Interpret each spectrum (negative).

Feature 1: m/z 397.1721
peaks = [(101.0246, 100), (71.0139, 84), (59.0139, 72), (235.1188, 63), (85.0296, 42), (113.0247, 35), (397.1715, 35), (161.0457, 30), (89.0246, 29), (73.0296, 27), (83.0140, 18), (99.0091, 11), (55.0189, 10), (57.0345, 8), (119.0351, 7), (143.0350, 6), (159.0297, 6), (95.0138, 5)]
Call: The ion is C16H29O11-. (p = 1.00). CE 27.5.
Peak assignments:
  397.1715 = C16H29O11- precursor
  235.1188 = C10H19O6-
  161.0457 = C6H9O5-
  159.0297 = C6H7O5-
  143.0350 = C6H7O4-
  119.0351 = C4H7O4-
  113.0247 = C5H5O3-
  101.0246 = C4H5O3-
  99.0091 = C4H3O3-
  95.0138 = C5H3O2-
  89.0246 = C3H5O3-
  85.0296 = C4H5O2-
  83.0140 = C4H3O2-
  73.0296 = C3H5O2-
  71.0139 = C3H3O2-
  59.0139 = C2H3O2-
  57.0345 = C3H5O-
  55.0189 = C3H3O-

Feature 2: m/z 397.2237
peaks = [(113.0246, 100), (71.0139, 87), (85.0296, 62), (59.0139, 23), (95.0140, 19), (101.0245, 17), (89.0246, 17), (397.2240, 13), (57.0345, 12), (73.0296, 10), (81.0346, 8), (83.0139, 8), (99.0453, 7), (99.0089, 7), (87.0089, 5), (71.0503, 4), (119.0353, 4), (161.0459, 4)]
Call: Ion C21H33O7-, likely [M-H]- of C21H34O7; structure open. (p = 0.97). CE 27.5.
Peak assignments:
  397.2240 = C21H33O7- precursor
  161.0459 = C6H9O5-
  119.0353 = C4H7O4-
  113.0246 = C5H5O3-
  101.0245 = C4H5O3-
  99.0453 = C5H7O2-
  99.0089 = C4H3O3-
  95.0140 = C5H3O2-
  89.0246 = C3H5O3-
  87.0089 = C3H3O3-
  85.0296 = C4H5O2-
  83.0139 = C4H3O2-
  81.0346 = C5H5O-
  73.0296 = C3H5O2-
  71.0503 = C4H7O-
  71.0139 = C3H3O2-
  59.0139 = C2H3O2-
  57.0345 = C3H5O-

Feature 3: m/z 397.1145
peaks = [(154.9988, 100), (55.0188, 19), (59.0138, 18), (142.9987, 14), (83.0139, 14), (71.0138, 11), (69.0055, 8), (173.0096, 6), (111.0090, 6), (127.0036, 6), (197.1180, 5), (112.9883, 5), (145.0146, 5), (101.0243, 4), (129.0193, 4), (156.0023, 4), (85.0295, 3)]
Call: Ion formula probably C18H21O10-. (p = 0.90). CE 27.5.
Peak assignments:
  197.1180 = C11H17O3-
  173.0096 = C6H5O6-
  145.0146 = C5H5O5-
  142.9987 = C5H3O5-
  127.0036 = C5H3O4-
  112.9883 = C4HO4-
  111.0090 = C5H3O3-
  101.0243 = C4H5O3-
  83.0139 = C4H3O2-
  71.0138 = C3H3O2-
  59.0138 = C2H3O2-
  55.0188 = C3H3O-

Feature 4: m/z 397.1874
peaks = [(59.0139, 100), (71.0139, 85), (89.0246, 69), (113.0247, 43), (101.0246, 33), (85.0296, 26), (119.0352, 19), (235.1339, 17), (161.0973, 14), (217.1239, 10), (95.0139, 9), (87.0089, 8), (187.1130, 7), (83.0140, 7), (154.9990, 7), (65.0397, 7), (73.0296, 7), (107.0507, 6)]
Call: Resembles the [M-H]- spectrum of 2-[1-hydroxy-1-(4-methoxyphenyl)propan-2-yl]oxy-6-(hydroxymethyl)oxane-3,4,5-triol (COc1ccc(C(O)C(C)OC2OC(CO)C(O)C(O)C2O)cc1, m/z 343.1398); the precursor differs by +C4H6. So [M-H]- of C20H30O8. Treat the relationship as a lead only. CE 27.5.
Peak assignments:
  235.1339 = C14H19O3-
  119.0352 = C4H7O4-
  113.0247 = C5H5O3-
  101.0246 = C4H5O3-
  95.0139 = C5H3O2-
  89.0246 = C3H5O3-
  87.0089 = C3H3O3-
  85.0296 = C4H5O2-
  83.0140 = C4H3O2-
  73.0296 = C3H5O2-
  71.0139 = C3H3O2-
  59.0139 = C2H3O2-

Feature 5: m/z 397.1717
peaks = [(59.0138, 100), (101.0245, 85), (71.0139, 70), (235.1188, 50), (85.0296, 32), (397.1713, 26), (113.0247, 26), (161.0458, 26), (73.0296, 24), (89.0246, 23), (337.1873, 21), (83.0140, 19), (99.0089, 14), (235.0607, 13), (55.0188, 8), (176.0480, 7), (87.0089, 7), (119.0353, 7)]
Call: The ion is C16H29O11-. (p = 1.00). CE 27.5.
Peak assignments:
  397.1713 = C16H29O11- precursor
  235.1188 = C10H19O6-
  161.0458 = C6H9O5-
  119.0353 = C4H7O4-
  113.0247 = C5H5O3-
  101.0245 = C4H5O3-
  99.0089 = C4H3O3-
  89.0246 = C3H5O3-
  87.0089 = C3H3O3-
  85.0296 = C4H5O2-
  83.0140 = C4H3O2-
  73.0296 = C3H5O2-
  71.0139 = C3H3O2-
  59.0138 = C2H3O2-
  55.0188 = C3H3O-

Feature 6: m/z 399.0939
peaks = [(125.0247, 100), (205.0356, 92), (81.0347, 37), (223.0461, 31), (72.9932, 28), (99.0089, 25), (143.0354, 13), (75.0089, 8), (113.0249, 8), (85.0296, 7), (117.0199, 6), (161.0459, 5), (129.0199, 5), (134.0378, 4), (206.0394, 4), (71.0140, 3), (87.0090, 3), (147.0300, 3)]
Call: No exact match. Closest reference: Methyl chlorogenate, COC(=O)C1(O)CC(O)C(O)C(OC(=O)C=Cc2ccc(O)c(O)c2)C1 ([M-H]- 367.1035), shifted by +31.9898 (+O2). Formula C17H20O11, [M-H]-. The link is tentative. CE 27.5.
Peak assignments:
  223.0461 = C7H11O8-
  205.0356 = C7H9O7-
  147.0300 = C5H7O5-
  143.0354 = C6H7O4-
  129.0199 = C5H5O4-
  125.0247 = C6H5O3-
  117.0199 = C4H5O4-
  113.0249 = C5H5O3-
  99.0089 = C4H3O3-
  87.0090 = C3H3O3-
  85.0296 = C4H5O2-
  81.0347 = C5H5O-
  71.0140 = C3H3O2-

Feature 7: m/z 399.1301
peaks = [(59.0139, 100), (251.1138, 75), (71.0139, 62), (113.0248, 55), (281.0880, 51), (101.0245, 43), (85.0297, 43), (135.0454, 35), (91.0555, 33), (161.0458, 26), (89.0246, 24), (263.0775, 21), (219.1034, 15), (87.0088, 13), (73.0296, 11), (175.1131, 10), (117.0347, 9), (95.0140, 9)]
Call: Ion C18H23O10-, likely [M-H]- of C18H24O10; structure open. (p = 0.87). CE 27.5.
Peak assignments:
  281.0880 = C10H17O9-
  263.0775 = C10H15O8-
  251.1138 = C10H19O7-
  219.1034 = C13H15O3-
  175.1131 = C12H15O-
  161.0458 = C6H9O5-
  135.0454 = C8H7O2-
  117.0347 = C8H5O-
  113.0248 = C5H5O3-
  101.0245 = C4H5O3-
  95.0140 = C5H3O2-
  91.0555 = C7H7-
  89.0246 = C3H5O3-
  87.0088 = C3H3O3-
  85.0297 = C4H5O2-
  73.0296 = C3H5O2-
  71.0139 = C3H3O2-
  59.0139 = C2H3O2-

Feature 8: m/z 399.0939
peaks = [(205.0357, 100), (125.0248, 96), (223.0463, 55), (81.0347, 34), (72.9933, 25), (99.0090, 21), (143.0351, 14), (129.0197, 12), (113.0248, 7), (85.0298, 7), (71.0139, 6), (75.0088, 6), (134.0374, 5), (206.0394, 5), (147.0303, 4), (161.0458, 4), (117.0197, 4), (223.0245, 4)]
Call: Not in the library, but it fragments like Methyl chlorogenate (COC(=O)C1(O)CC(O)C(O)C(OC(=O)C=Cc2ccc(O)c(O)c2)C1) offset by +31.9898 = +O2. Formula C17H20O11, [M-H]-. The scaffold is a hypothesis. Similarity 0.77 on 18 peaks. CE 27.5.
Peak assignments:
  223.0463 = C7H11O8-
  205.0357 = C7H9O7-
  147.0303 = C5H7O5-
  143.0351 = C6H7O4-
  129.0197 = C5H5O4-
  125.0248 = C6H5O3-
  117.0197 = C4H5O4-
  113.0248 = C5H5O3-
  99.0090 = C4H3O3-
  85.0298 = C4H5O2-
  81.0347 = C5H5O-
  71.0139 = C3H3O2-

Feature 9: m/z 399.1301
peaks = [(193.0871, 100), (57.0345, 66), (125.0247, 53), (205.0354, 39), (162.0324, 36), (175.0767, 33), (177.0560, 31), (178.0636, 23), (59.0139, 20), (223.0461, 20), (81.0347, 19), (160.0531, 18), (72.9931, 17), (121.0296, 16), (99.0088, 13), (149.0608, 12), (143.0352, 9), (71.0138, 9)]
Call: The ion is C18H23O10-. (p = 0.99). CE 27.5.
Peak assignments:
  223.0461 = C7H11O8-
  205.0354 = C7H9O7-
  193.0871 = C11H13O3-
  178.0636 = C10H10O3-•
  177.0560 = C10H9O3-
  175.0767 = C11H11O2-
  162.0324 = C9H6O3-•
  160.0531 = C10H8O2-•
  149.0608 = C9H9O2-
  143.0352 = C6H7O4-
  125.0247 = C6H5O3-
  121.0296 = C7H5O2-
  99.0088 = C4H3O3-
  81.0347 = C5H5O-
  72.9931 = C2HO3-
  71.0138 = C3H3O2-
  59.0139 = C2H3O2-
  57.0345 = C3H5O-

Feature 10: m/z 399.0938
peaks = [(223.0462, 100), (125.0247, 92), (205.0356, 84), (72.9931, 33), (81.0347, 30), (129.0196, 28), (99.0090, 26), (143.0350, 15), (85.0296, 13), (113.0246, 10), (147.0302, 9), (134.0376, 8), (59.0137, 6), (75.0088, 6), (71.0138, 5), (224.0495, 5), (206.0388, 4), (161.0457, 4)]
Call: Level 3: related to the [M-H]- ion of 3-O-Feruloylquinic acid, COc1cc(C=CC(=O)OC2CC(O)(C(=O)O)CC(O)C2O)ccc1O, with +O2 (+31.9898 Da). Likely C17H20O11, observed as [M-H]-. The link is tentative. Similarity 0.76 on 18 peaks. CE 27.5.
Peak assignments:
  223.0462 = C7H11O8-
  205.0356 = C7H9O7-
  143.0350 = C6H7O4-
  129.0196 = C5H5O4-
  125.0247 = C6H5O3-
  113.0246 = C5H5O3-
  99.0090 = C4H3O3-
  85.0296 = C4H5O2-
  81.0347 = C5H5O-
  75.0088 = C2H3O3-
  72.9931 = C2HO3-
  71.0138 = C3H3O2-
  59.0137 = C2H3O2-

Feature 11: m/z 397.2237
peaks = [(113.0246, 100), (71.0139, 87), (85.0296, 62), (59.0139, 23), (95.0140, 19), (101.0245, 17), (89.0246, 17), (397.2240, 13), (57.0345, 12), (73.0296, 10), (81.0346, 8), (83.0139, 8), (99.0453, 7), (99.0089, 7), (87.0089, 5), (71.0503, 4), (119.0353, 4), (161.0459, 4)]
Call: Ion C21H33O7-, likely [M-H]- of C21H34O7; structure open. (p = 0.97). CE 27.5.
Peak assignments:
  397.2240 = C21H33O7- precursor
  161.0459 = C6H9O5-
  119.0353 = C4H7O4-
  113.0246 = C5H5O3-
  101.0245 = C4H5O3-
  99.0453 = C5H7O2-
  99.0089 = C4H3O3-
  95.0140 = C5H3O2-
  89.0246 = C3H5O3-
  87.0089 = C3H3O3-
  85.0296 = C4H5O2-
  83.0139 = C4H3O2-
  81.0346 = C5H5O-
  73.0296 = C3H5O2-
  71.0503 = C4H7O-
  71.0139 = C3H3O2-
  59.0139 = C2H3O2-
  57.0345 = C3H5O-

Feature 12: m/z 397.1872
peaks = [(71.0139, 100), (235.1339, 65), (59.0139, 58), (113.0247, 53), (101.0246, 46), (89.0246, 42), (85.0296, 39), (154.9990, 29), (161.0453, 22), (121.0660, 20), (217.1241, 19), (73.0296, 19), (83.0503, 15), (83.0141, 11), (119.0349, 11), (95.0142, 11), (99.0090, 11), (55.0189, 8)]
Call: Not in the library, but it fragments like 2-[4-(3-hydroxybutyl)phenoxy]-6-(hydroxymethyl)oxane-3,4,5-triol (CC(O)CCc1ccc(OC2OC(CO)C(O)C(O)C2O)cc1) offset by +70.0419 = +C4H6O. So [M-H]- of C20H30O8. The link is tentative. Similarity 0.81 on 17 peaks. CE 27.5.
Peak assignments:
  235.1339 = C14H19O3-
  161.0453 = C6H9O5-
  119.0349 = C4H7O4-
  113.0247 = C5H5O3-
  101.0246 = C4H5O3-
  99.0090 = C4H3O3-
  95.0142 = C5H3O2-
  89.0246 = C3H5O3-
  85.0296 = C4H5O2-
  83.0141 = C4H3O2-
  73.0296 = C3H5O2-
  71.0139 = C3H3O2-
  59.0139 = C2H3O2-
  55.0189 = C3H3O-

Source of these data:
Organism listed for the study: Platycodon grandiflorus
Acquired on: Q Exactive
Title: Reference metabolome of Platycodon grandiflorus, several tissues, redundant spectra removed
